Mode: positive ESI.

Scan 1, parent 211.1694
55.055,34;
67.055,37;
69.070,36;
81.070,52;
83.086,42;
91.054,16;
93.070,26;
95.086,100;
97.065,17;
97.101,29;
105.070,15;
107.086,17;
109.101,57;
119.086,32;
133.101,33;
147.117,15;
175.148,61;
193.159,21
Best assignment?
Composition C13H23O2+; not identified further. It comes off at 246 s.
Annotated peaks: 193.159: C13H21O+ (loss of H2O); 175.148: C13H19+ (loss of 2 H2O); 147.117: C11H15+ (loss of C2H8O2); 133.101: C10H13+ (loss of C3H10O2); 109.101: C8H13+ (loss of C5H10O2); 107.086: C8H11+ (loss of C5H12O2); 105.070: C8H9+ (loss of C5H14O2); 97.101: C7H13+ (loss of C6H10O2); 97.065: C6H9O+ (loss of C7H14O); 95.086: C7H11+ (loss of C6H12O2); 93.070: C7H9+ (loss of C6H14O2); 91.054: C7H7+ (loss of C6H16O2); 83.086: C6H11+ (loss of C7H12O2); 81.070: C6H9+ (loss of C7H14O2); 69.070: C5H9+ (loss of C8H14O2); 67.055: C5H7+ (loss of C8H16O2); 55.055: C4H7+ (loss of C9H16O2)

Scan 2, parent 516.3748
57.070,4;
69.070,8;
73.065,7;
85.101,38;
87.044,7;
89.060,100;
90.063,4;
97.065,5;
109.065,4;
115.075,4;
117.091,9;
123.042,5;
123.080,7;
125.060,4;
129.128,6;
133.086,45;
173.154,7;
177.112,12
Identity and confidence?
C24H54NO10+; most likely C24H50O10 as [M+NH4]+. No structure assigned. It comes off at 249 s.
Annotated peaks: 177.112: C8H17O4+; 173.154: C10H21O2+; 133.086: C6H13O3+; 129.128: C8H17O+; 123.080: C8H11O+; 117.091: C6H13O2+; 115.075: C6H11O2+; 97.065: C6H9O+; 89.060: C4H9O2+; 87.044: C4H7O2+; 85.101: C6H13+; 73.065: C4H9O+; 69.070: C5H9+; 57.070: C4H9+
Chance of each structure for C24H50O10 [M+NH4]+: CCCCCCOCCOCCOCCOCCOCCOCCOCCOCCOCCO (0.47); CCC(C)CCOCCOCCOCCOCCOCCOCCOCCOCCOCCO (in silico) (0.03); none of these (0.50)

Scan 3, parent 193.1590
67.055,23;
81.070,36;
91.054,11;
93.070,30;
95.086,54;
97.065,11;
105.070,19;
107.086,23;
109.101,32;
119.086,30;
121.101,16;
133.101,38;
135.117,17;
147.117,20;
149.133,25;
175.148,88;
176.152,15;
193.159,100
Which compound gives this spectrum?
Composition C13H21O+; not identified further. Possibly an in-source product of scan 1. It comes off at 249 s.
Annotated peaks: 193.159: precursor; 175.148: C13H19+ (loss of H2O); 149.133: C11H17+ (loss of C2H4O); 147.117: C11H15+ (loss of C2H6O); 135.117: C10H15+ (loss of C3H6O); 133.101: C10H13+ (loss of C3H8O); 121.101: C9H13+ (loss of C4H8O); 119.086: C9H11+ (loss of C4H10O); 109.101: C8H13+ (loss of C5H8O); 107.086: C8H11+ (loss of C5H10O); 105.070: C8H9+ (loss of C5H12O); 97.065: C6H9O+ (loss of C7H12); 95.086: C7H11+ (loss of C6H10O); 93.070: C7H9+ (loss of C6H12O); 91.054: C7H7+ (loss of C6H14O); 81.070: C6H9+ (loss of C7H12O); 67.055: C5H7+ (loss of C8H14O)

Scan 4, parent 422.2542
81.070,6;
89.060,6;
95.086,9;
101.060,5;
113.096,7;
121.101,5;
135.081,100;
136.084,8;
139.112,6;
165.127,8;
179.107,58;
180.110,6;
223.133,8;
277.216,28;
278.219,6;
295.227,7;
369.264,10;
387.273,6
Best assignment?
C23H36NO6+; most likely C23H32O6 as [M+NH4]+. No structure assigned. It comes off at 251 s.
Annotated peaks: 295.227: C18H31O3+ (loss of C5H5NO3); 277.216: C18H29O2+ (loss of C5H7NO4); 223.133: C13H19O3+ (loss of C10H17NO3); 179.107: C11H15O2+; 165.127: C11H17O+; 139.112: C9H15O+; 135.081: C9H11O+; 121.101: C9H13+; 113.096: C7H13O+; 101.060: C5H9O2+; 95.086: C7H11+; 81.070: C6H9+

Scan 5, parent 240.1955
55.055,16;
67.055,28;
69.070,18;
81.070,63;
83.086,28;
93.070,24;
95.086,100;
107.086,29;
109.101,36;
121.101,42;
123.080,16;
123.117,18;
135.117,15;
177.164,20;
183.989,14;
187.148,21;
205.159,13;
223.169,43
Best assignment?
Composition C14H26NO2+; not identified further. It comes off at 256 s.
Annotated peaks: 223.169: C14H23O2+ (loss of NH3); 205.159: C14H21O+ (loss of H2O + NH3); 187.148: C14H19+ (loss of 2 H2O + NH3); 177.164: C13H21+ (loss of CH5NO2); 135.117: C10H15+ (loss of C4H11NO2); 123.117: C9H15+ (loss of C5H11NO2); 123.080: C8H11O+ (loss of C6H15NO); 121.101: C9H13+ (loss of C5H13NO2); 109.101: C8H13+ (loss of C6H13NO2); 107.086: C8H11+ (loss of C6H15NO2); 95.086: C7H11+ (loss of C7H15NO2); 93.070: C7H9+ (loss of C7H17NO2); 83.086: C6H11+ (loss of C8H15NO2); 81.070: C6H9+ (loss of C8H17NO2); 69.070: C5H9+ (loss of C9H17NO2); 67.055: C5H7+ (loss of C9H19NO2); 55.055: C4H7+ (loss of C10H19NO2)

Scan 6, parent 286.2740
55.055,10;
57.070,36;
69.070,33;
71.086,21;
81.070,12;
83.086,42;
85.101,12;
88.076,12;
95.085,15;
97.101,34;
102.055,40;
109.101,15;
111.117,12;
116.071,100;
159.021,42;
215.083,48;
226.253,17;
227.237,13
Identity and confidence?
Composition C17H36NO2+; not identified further. It comes off at 256 s.
Annotated peaks: 227.237: C15H31O+ (loss of C2H5NO); 226.253: C15H32N+ (loss of C2H4O2); 111.117: C8H15+ (loss of C9H21NO2); 109.101: C8H13+ (loss of C9H23NO2); 97.101: C7H13+ (loss of C10H23NO2); 95.085: C7H11+ (loss of C10H25NO2); 85.101: C6H13+; 83.086: C6H11+; 81.070: C6H9+; 71.086: C5H11+; 69.070: C5H9+; 57.070: C4H9+; 55.055: C4H7+

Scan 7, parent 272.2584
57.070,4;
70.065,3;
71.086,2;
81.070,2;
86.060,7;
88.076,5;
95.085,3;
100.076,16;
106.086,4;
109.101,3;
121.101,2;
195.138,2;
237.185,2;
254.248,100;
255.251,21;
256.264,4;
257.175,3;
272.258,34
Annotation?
C16H34NO2+; most likely C16H33NO2 as [M+H]+. No structure assigned. It comes off at 257 s.
Annotated peaks: 272.258: precursor; 254.248: C16H32NO+ (loss of H2O); 100.076: C5H10NO+ (loss of C11H24O); 88.076: C4H10NO+ (loss of C12H24O); 86.060: C4H8NO+ (loss of C12H26O); 57.070: C4H9+
Chance of each structure for C16H33NO2 [M+H]+: CCCCCCCCCCCCN1CCOC(O)C1 (in silico) (0.11); none of these (0.89)

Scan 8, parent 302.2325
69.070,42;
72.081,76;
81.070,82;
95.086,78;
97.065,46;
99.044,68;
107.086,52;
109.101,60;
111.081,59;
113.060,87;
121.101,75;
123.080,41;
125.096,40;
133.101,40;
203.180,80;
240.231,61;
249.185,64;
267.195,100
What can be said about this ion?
Composition C16H32NO4+; not identified further. It comes off at 257 s.
Annotated peaks: 267.195: C16H27O3+ (loss of H2O + NH3); 249.185: C16H25O2+ (loss of 2 H2O + NH3); 203.180: C15H23+ (loss of CH9NO4); 133.101: C10H13+ (loss of C6H19NO4); 125.096: C8H13O+ (loss of C8H19NO3); 123.080: C8H11O+ (loss of C8H21NO3); 121.101: C9H13+ (loss of C7H19NO4); 113.060: C6H9O2+ (loss of C10H23NO2); 111.081: C7H11O+ (loss of C9H21NO3); 109.101: C8H13+ (loss of C8H19NO4); 107.086: C8H11+ (loss of C8H21NO4); 99.044: C5H7O2+; 97.065: C6H9O+; 95.086: C7H11+; 81.070: C6H9+; 69.070: C5H9+

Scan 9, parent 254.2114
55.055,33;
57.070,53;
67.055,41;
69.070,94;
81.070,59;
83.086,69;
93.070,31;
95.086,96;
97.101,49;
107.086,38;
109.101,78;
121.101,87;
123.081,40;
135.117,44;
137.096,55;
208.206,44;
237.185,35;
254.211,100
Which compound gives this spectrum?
Composition C15H28NO2+; not identified further. It comes off at 261 s.
Annotated peaks: 254.211: precursor; 237.185: C15H25O2+ (loss of NH3); 208.206: C14H26N+ (loss of CH2O2); 137.096: C9H13O+ (loss of C6H15NO); 135.117: C10H15+ (loss of C5H13NO2); 123.081: C8H11O+ (loss of C7H17NO); 121.101: C9H13+ (loss of C6H15NO2); 109.101: C8H13+ (loss of C7H15NO2); 107.086: C8H11+ (loss of C7H17NO2); 97.101: C7H13+ (loss of C8H15NO2); 95.086: C7H11+ (loss of C8H17NO2); 93.070: C7H9+ (loss of C8H19NO2); 83.086: C6H11+ (loss of C9H17NO2); 81.070: C6H9+ (loss of C9H19NO2); 69.070: C5H9+ (loss of C10H19NO2); 67.055: C5H7+ (loss of C10H21NO2); 57.070: C4H9+ (loss of C11H19NO2); 55.055: C4H7+ (loss of C11H21NO2)

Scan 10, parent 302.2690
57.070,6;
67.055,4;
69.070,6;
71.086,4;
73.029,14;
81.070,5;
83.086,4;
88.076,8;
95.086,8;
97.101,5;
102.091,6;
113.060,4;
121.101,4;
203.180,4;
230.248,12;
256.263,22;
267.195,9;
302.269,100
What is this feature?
Ion formula probably C17H36NO3+. It comes off at 261 s.
Annotated peaks: 302.269: precursor; 256.263: C16H34NO+ (loss of CH2O2); 230.248: C14H32NO+ (loss of C3H4O2); 203.180: C15H23+ (loss of C2H13NO3); 121.101: C9H13+ (loss of C8H23NO3); 113.060: C6H9O2+ (loss of C11H27NO); 102.091: C5H12NO+; 97.101: C7H13+; 95.086: C7H11+; 88.076: C4H10NO+; 83.086: C6H11+; 81.070: C6H9+; 73.029: C3H5O2+; 71.086: C5H11+; 69.070: C5H9+; 67.055: C5H7+; 57.070: C4H9+

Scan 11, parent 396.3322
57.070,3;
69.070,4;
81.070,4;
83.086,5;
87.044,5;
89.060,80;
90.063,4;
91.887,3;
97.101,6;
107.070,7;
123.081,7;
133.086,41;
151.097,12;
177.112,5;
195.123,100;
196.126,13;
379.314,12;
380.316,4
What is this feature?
C20H46NO6+; most likely C20H42O6 as [M+NH4]+. No structure assigned. It comes off at 262 s.
Annotated peaks: 195.123: C8H19O5+; 177.112: C8H17O4+; 151.097: C6H15O4+; 133.086: C6H13O3+; 123.081: C8H11O+; 107.070: C4H11O3+; 97.101: C7H13+; 89.060: C4H9O2+; 87.044: C4H7O2+; 83.086: C6H11+
Chance of each structure for C20H42O6 [M+NH4]+: OCCCCCCCCCCCCOCCOCCOCCOCCO (0.11); CCCCCCCCCCCC(O)OCCOCCOCCOCCO (in silico) (0.03); none of these (0.86)

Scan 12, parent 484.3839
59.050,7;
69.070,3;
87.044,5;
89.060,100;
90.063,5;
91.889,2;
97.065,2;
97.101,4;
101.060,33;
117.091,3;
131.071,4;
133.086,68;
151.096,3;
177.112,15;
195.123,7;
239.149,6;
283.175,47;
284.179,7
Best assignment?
C24H54NO8+; most likely C24H50O8 as [M+NH4]+. No structure assigned. It comes off at 262 s.
Annotated peaks: 283.175: C12H27O7+; 239.149: C10H23O6+; 195.123: C8H19O5+; 177.112: C8H17O4+; 133.086: C6H13O3+; 101.060: C5H9O2+; 89.060: C4H9O2+; 87.044: C4H7O2+; 59.050: C3H7O+
Chance of each structure for C24H50O8 [M+NH4]+: OCCCCCCCCCCCCOCCOCCOCCOCCOCCOCCO (0.26); CCCCCCCCCCC(O)COCCOCCOCCOCCOCCOCCO (0.06); none of these (0.68)

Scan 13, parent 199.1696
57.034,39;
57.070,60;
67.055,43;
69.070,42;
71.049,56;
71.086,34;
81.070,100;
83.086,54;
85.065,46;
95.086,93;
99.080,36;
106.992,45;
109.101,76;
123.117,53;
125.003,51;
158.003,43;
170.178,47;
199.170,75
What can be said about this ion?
Composition C12H23O2+; not identified further. It comes off at 263 s.
Annotated peaks: 199.170: precursor; 123.117: C9H15+ (loss of C3H8O2); 109.101: C8H13+ (loss of C4H10O2); 99.080: C6H11O+ (loss of C6H12O); 95.086: C7H11+ (loss of C5H12O2); 85.065: C5H9O+ (loss of C7H14O); 83.086: C6H11+ (loss of C6H12O2); 81.070: C6H9+ (loss of C6H14O2); 71.086: C5H11+ (loss of C7H12O2); 71.049: C4H7O+ (loss of C8H16O); 69.070: C5H9+ (loss of C7H14O2); 67.055: C5H7+ (loss of C7H16O2); 57.070: C4H9+ (loss of C8H14O2); 57.034: C3H5O+ (loss of C9H18O)

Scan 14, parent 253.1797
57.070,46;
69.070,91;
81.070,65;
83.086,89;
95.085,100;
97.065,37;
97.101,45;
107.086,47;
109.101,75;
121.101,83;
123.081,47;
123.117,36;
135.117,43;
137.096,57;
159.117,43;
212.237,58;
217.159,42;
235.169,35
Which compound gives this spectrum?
Composition C15H25O3+; not identified further. It comes off at 264 s.
Annotated peaks: 235.169: C15H23O2+ (loss of H2O); 217.159: C15H21O+ (loss of 2 H2O); 159.117: C12H15+ (loss of C3H10O3); 137.096: C9H13O+ (loss of C6H12O2); 135.117: C10H15+ (loss of C5H10O3); 123.117: C9H15+ (loss of C6H10O3); 123.081: C8H11O+ (loss of C7H14O2); 121.101: C9H13+ (loss of C6H12O3); 109.101: C8H13+ (loss of C7H12O3); 107.086: C8H11+ (loss of C7H14O3); 97.101: C7H13+ (loss of C8H12O3); 97.065: C6H9O+ (loss of C9H16O2); 95.085: C7H11+ (loss of C8H14O3); 83.086: C6H11+ (loss of C9H14O3); 81.070: C6H9+ (loss of C9H16O3); 69.070: C5H9+ (loss of C10H16O3); 57.070: C4H9+ (loss of C11H16O3)

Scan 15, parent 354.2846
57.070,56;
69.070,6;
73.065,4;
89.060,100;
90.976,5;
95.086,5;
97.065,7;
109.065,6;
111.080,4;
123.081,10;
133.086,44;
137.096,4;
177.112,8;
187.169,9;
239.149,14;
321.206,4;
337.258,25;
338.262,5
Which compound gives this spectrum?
C17H40NO6+; most likely C17H36O6 as [M+NH4]+. No structure assigned. It comes off at 264 s.
Annotated peaks: 337.258: C17H37O6+ (loss of NH3); 239.149: C10H23O6+ (loss of C7H17N); 187.169: C11H23O2+ (loss of C6H17NO4); 177.112: C8H17O4+ (loss of C9H23NO2); 137.096: C9H13O+; 133.086: C6H13O3+; 123.081: C8H11O+; 111.080: C7H11O+; 109.065: C7H9O+; 97.065: C6H9O+; 95.086: C7H11+; 89.060: C4H9O2+; 73.065: C4H9O+; 69.070: C5H9+; 57.070: C4H9+
Chance of each structure for C17H36O6 [M+NH4]+: 2-[2-[2-[2-(2-heptoxyethoxy)ethoxy]ethoxy]ethoxy]ethanol, CCCCCCCOCCOCCOCCOCCOCCO (0.17); CCC(C)CCCOCCOCCOCCOCCOCCO (0.06); CC(C)CCCCOCCOCCOCCOCCOCCO (0.05); none of these (0.72)

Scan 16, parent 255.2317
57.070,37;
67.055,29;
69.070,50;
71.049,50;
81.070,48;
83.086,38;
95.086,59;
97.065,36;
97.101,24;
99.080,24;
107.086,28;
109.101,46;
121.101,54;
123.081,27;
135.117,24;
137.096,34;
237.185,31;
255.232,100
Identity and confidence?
Composition C16H31O2+; not identified further. It comes off at 265 s.
Annotated peaks: 255.232: precursor; 137.096: C9H13O+ (loss of C7H18O); 135.117: C10H15+ (loss of C6H16O2); 123.081: C8H11O+ (loss of C8H20O); 121.101: C9H13+ (loss of C7H18O2); 109.101: C8H13+ (loss of C8H18O2); 107.086: C8H11+ (loss of C8H20O2); 99.080: C6H11O+ (loss of C10H20O); 97.101: C7H13+ (loss of C9H18O2); 97.065: C6H9O+ (loss of C10H22O); 95.086: C7H11+ (loss of C9H20O2); 83.086: C6H11+ (loss of C10H20O2); 81.070: C6H9+ (loss of C10H22O2); 71.049: C4H7O+ (loss of C12H24O); 69.070: C5H9+ (loss of C11H22O2); 67.055: C5H7+ (loss of C11H24O2); 57.070: C4H9+ (loss of C12H22O2)

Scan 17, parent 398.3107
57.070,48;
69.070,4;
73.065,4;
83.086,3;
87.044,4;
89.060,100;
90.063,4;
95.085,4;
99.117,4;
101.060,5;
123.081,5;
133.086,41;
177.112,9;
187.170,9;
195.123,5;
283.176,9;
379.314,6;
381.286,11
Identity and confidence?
C19H44NO7+; most likely C19H40O7 as [M+NH4]+. No structure assigned. Likely class: Organooxygen compounds. It comes off at 265 s.
Annotated peaks: 381.286: C19H41O7+ (loss of NH3); 283.176: C12H27O7+ (loss of C7H17N); 195.123: C8H19O5+; 187.170: C11H23O2+; 177.112: C8H17O4+; 133.086: C6H13O3+; 123.081: C8H11O+; 101.060: C5H9O2+; 95.085: C7H11+; 89.060: C4H9O2+; 73.065: C4H9O+; 69.070: C5H9+; 57.070: C4H9+
Chance of each structure for C19H40O7 [M+NH4]+: CCCCCCCOCCOCCOCCOCCOCCOCCO (0.35); none of these (0.65)

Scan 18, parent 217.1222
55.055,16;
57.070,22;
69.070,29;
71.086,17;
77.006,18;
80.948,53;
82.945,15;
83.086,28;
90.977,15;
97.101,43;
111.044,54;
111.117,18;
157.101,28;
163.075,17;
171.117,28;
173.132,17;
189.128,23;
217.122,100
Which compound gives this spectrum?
Composition C14H17O2+; not identified further. It comes off at 265 s.
Annotated peaks: 217.122: precursor; 189.128: C13H17O+ (loss of CO); 173.132: C13H17+ (loss of CO2); 171.117: C13H15+ (loss of CH2O2); 163.075: C10H11O2+ (loss of C4H6); 157.101: C12H13+ (loss of C2H4O2); 111.044: C6H7O2+ (loss of C8H10); 97.101: C7H13+ (loss of C7H4O2); 83.086: C6H11+ (loss of C8H6O2); 71.086: C5H11+ (loss of C9H6O2); 69.070: C5H9+ (loss of C9H8O2); 57.070: C4H9+ (loss of C10H8O2); 55.055: C4H7+ (loss of C10H10O2)

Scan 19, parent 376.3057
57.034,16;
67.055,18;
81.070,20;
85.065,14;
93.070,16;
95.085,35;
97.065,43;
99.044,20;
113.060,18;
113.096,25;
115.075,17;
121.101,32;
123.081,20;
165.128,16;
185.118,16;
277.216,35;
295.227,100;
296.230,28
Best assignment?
C20H42NO5+; most likely C20H38O5 as [M+NH4]+. No structure assigned. It comes off at 265 s.
Annotated peaks: 295.227: C18H31O3+ (loss of C2H11NO2); 277.216: C18H29O2+ (loss of C2H13NO3); 185.118: C10H17O3+ (loss of C10H25NO2); 165.128: C11H17O+; 123.081: C8H11O+; 121.101: C9H13+; 115.075: C6H11O2+; 113.096: C7H13O+; 113.060: C6H9O2+; 99.044: C5H7O2+; 97.065: C6H9O+; 95.085: C7H11+; 93.070: C7H9+; 85.065: C5H9O+; 81.070: C6H9+; 67.055: C5H7+; 57.034: C3H5O+

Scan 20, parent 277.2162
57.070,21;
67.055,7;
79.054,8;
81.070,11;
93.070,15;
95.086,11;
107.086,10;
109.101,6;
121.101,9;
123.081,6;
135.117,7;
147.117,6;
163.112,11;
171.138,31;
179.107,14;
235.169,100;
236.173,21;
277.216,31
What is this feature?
Composition C18H29O2+; not identified further. It comes off at 267 s.
Annotated peaks: 277.216: precursor; 235.169: C15H23O2+ (loss of C3H6); 179.107: C11H15O2+ (loss of C7H14); 171.138: C10H19O2+ (loss of C8H10); 163.112: C11H15O+ (loss of C7H14O); 147.117: C11H15+ (loss of C7H14O2); 135.117: C10H15+ (loss of C8H14O2); 123.081: C8H11O+ (loss of C10H18O); 121.101: C9H13+ (loss of C9H16O2); 109.101: C8H13+ (loss of C10H16O2); 107.086: C8H11+ (loss of C10H18O2); 95.086: C7H11+ (loss of C11H18O2); 93.070: C7H9+ (loss of C11H20O2); 81.070: C6H9+ (loss of C12H20O2); 79.054: C6H7+ (loss of C12H22O2); 67.055: C5H7+; 57.070: C4H9+

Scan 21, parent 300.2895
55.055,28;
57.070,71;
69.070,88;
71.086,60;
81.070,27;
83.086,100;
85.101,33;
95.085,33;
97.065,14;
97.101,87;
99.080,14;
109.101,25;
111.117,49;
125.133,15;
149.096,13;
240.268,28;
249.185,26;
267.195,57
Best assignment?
Composition C18H38NO2+; not identified further. It comes off at 267 s.
Annotated peaks: 240.268: C16H34N+ (loss of C2H4O2); 125.133: C9H17+ (loss of C9H21NO2); 111.117: C8H15+ (loss of C10H23NO2); 109.101: C8H13+ (loss of C10H25NO2); 99.080: C6H11O+; 97.101: C7H13+; 97.065: C6H9O+; 95.085: C7H11+; 85.101: C6H13+; 83.086: C6H11+; 81.070: C6H9+; 71.086: C5H11+; 69.070: C5H9+; 57.070: C4H9+; 55.055: C4H7+

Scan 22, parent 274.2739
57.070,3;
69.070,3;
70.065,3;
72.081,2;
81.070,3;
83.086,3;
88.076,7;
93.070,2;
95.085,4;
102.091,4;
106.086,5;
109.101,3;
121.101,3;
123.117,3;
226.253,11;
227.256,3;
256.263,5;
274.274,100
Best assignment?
Composition C16H36NO2+; not identified further. It comes off at 267 s.
Annotated peaks: 274.274: precursor; 256.263: C16H34NO+ (loss of H2O); 226.253: C15H32N+ (loss of CH4O2); 123.117: C9H15+ (loss of C7H21NO2); 121.101: C9H13+ (loss of C7H23NO2); 109.101: C8H13+ (loss of C8H23NO2); 95.085: C7H11+ (loss of C9H25NO2); 93.070: C7H9+ (loss of C9H27NO2); 83.086: C6H11+ (loss of C10H25NO2); 81.070: C6H9+ (loss of C10H27NO2); 69.070: C5H9+; 57.070: C4H9+

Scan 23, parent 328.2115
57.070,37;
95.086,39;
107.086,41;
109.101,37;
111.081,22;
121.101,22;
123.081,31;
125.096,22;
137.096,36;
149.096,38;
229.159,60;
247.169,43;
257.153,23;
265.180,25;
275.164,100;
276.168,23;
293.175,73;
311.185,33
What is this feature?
Composition C17H30NO5+; not identified further. It comes off at 268 s.
Annotated peaks: 311.185: C17H27O5+ (loss of NH3); 293.175: C17H25O4+ (loss of H2O + NH3); 275.164: C17H23O3+ (loss of 2 H2O + NH3); 265.180: C16H25O3+ (loss of CH5NO2); 257.153: C17H21O2+ (loss of H9NO3); 247.169: C16H23O2+ (loss of CH7NO3); 229.159: C16H21O+ (loss of CH9NO4); 149.096: C10H13O+ (loss of C7H17NO4); 137.096: C9H13O+ (loss of C8H17NO4); 125.096: C8H13O+; 123.081: C8H11O+; 121.101: C9H13+; 111.081: C7H11O+; 109.101: C8H13+; 107.086: C8H11+; 95.086: C7H11+; 57.070: C4H9+

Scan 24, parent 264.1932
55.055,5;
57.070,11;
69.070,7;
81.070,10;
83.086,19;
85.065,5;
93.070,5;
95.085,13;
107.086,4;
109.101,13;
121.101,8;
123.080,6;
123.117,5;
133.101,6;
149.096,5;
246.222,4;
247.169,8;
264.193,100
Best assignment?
Composition C14H27NNaO2+; not identified further. Another ion of the same compound would help confirm this. It comes off at 268 s.
Annotated peaks: 264.193: precursor; 133.101: C10H13+ (loss of C4H14NNaO2); 123.117: C9H15+ (loss of C5H12NNaO2); 123.080: C8H11O+ (loss of C6H16NNaO); 121.101: C9H13+ (loss of C5H14NNaO2); 109.101: C8H13+ (loss of C6H14NNaO2); 107.086: C8H11+ (loss of C6H16NNaO2); 95.085: C7H11+ (loss of C7H16NNaO2); 93.070: C7H9+ (loss of C7H18NNaO2); 85.065: C5H9O+ (loss of C9H18NNaO); 83.086: C6H11+ (loss of C8H16NNaO2); 81.070: C6H9+ (loss of C8H18NNaO2); 69.070: C5H9+ (loss of C9H18NNaO2); 57.070: C4H9+; 55.055: C4H7+

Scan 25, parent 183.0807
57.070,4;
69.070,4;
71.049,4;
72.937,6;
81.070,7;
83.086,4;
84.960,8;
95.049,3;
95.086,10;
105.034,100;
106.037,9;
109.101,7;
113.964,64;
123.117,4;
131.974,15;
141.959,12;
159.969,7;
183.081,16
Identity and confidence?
C13H10O, seen as [M+H]+; assigned to Benzophenone, O=C(c1ccccc1)c1ccccc1. It comes off at 269 s.
Annotated peaks: 183.081: precursor; 105.034: C7H5O+ benzoyl
Chance of each structure for C13H10O [M+H]+: Benzophenone, O=C(c1ccccc1)c1ccccc1 (0.92); none of these (0.08)

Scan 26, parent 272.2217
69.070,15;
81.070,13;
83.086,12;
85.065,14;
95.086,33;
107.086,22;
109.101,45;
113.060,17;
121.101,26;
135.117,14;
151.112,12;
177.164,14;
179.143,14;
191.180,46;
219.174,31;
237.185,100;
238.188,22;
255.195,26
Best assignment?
Composition C15H30NO3+; not identified further. It comes off at 271 s.
Annotated peaks: 255.195: C15H27O3+ (loss of NH3); 237.185: C15H25O2+ (loss of H2O + NH3); 219.174: C15H23O+ (loss of 2 H2O + NH3); 191.180: C14H23+ (loss of CH7NO3); 179.143: C12H19O+ (loss of C3H11NO2); 177.164: C13H21+ (loss of C2H9NO3); 135.117: C10H15+ (loss of C5H15NO3); 121.101: C9H13+ (loss of C6H17NO3); 113.060: C6H9O2+ (loss of C9H21NO); 109.101: C8H13+ (loss of C7H17NO3); 107.086: C8H11+ (loss of C7H19NO3); 95.086: C7H11+ (loss of C8H19NO3); 85.065: C5H9O+ (loss of C10H21NO2); 83.086: C6H11+ (loss of C9H19NO3); 81.070: C6H9+ (loss of C9H21NO3); 69.070: C5H9+

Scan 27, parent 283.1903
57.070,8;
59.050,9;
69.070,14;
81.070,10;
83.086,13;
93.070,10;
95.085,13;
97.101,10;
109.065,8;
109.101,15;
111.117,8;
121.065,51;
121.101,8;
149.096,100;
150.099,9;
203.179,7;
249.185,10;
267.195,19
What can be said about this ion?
C16H27O4+; most likely C16H26O4 as [M+H]+. No structure assigned. It comes off at 272 s.
Annotated peaks: 203.179: C15H23+ (loss of CH4O4); 149.096: C10H13O+ (loss of C6H14O3); 121.101: C9H13+ (loss of C7H14O4); 121.065: C8H9O+ (loss of C8H18O3); 111.117: C8H15+ (loss of C8H12O4); 109.101: C8H13+ (loss of C8H14O4); 109.065: C7H9O+ (loss of C9H18O3); 97.101: C7H13+ (loss of C9H14O4); 95.085: C7H11+ (loss of C9H16O4); 93.070: C7H9+ (loss of C9H18O4); 83.086: C6H11+; 81.070: C6H9+; 69.070: C5H9+; 59.050: C3H7O+; 57.070: C4H9+

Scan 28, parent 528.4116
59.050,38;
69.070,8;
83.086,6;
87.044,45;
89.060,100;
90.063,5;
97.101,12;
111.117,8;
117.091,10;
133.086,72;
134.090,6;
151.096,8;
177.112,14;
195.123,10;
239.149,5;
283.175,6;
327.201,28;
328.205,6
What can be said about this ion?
C26H58NO9+; most likely C26H54O9 as [M+NH4]+. No structure assigned. It comes off at 273 s.
Annotated peaks: 327.201: C14H31O8+; 283.175: C12H27O7+; 239.149: C10H23O6+; 195.123: C8H19O5+; 177.112: C8H17O4+; 151.096: C6H15O4+; 133.086: C6H13O3+; 117.091: C6H13O2+; 111.117: C8H15+; 97.101: C7H13+; 89.060: C4H9O2+; 87.044: C4H7O2+; 83.086: C6H11+; 69.070: C5H9+; 59.050: C3H7O+
Chance of each structure for C26H54O9 [M+NH4]+: CCCCCCCCCCC(O)COCCOCCOCCOCCOCCOCCOCCO (0.15); OCCCCCCCCCCCCOCCOCCOCCOCCOCCOCCOCCO (in silico) (0.05); CCCCCCCCCCCC(O)OCCOCCOCCOCCOCCOCCOCCO (in silico) (0.03); none of these (0.77)

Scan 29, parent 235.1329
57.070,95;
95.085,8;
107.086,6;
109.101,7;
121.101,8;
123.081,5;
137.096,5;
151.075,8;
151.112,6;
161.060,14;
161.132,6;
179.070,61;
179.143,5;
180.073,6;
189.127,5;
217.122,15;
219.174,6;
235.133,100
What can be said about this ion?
Composition C14H19O3+; not identified further. It comes off at 274 s.
Annotated peaks: 235.133: precursor; 217.122: C14H17O2+ (loss of H2O); 189.127: C13H17O+ (loss of CH2O2); 179.143: C12H19O+ (loss of C2O2); 179.070: C10H11O3+ (loss of C4H8); 161.132: C12H17+ (loss of C2H2O3); 161.060: C10H9O2+ (loss of C4H10O); 151.112: C10H15O+ (loss of C4H4O2); 151.075: C9H11O2+ (loss of C5H8O); 137.096: C9H13O+ (loss of C5H6O2); 123.081: C8H11O+ (loss of C6H8O2); 121.101: C9H13+ (loss of C5H6O3); 109.101: C8H13+ (loss of C6H6O3); 107.086: C8H11+ (loss of C6H8O3); 95.085: C7H11+ (loss of C7H8O3); 57.070: C4H9+ (loss of C10H10O3)

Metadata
Mass spectrometer: Q Exactive
Run type: blank
Project: Schizophrenia and aging study
Repository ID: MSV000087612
